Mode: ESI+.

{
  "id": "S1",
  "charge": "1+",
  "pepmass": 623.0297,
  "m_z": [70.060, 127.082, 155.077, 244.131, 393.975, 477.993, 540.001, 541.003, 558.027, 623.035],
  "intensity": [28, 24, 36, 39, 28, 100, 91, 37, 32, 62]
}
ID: C21H17BrFN8O9+ fits the precursor and fragments; [M+H]+ of C21H16BrFN8O9. Structure not assigned. It comes off at 172 s.
Annotated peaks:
- 540.001 = C21H13BrN6O7+•
- 623.035 = precursor

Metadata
Organism: Homo sapiens
MS platform: maXis
Study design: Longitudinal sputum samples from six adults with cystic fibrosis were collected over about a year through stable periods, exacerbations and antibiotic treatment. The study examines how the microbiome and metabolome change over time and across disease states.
Sample metadata: clinical group: cystic fibrosis; extract: ethyl acetate and methanol; method: Bruker maXis Impact II, C18 reversed-phase LC-MS/MS; material: sputum
Study: Longitudinal CF Sputum Samples
MassIVE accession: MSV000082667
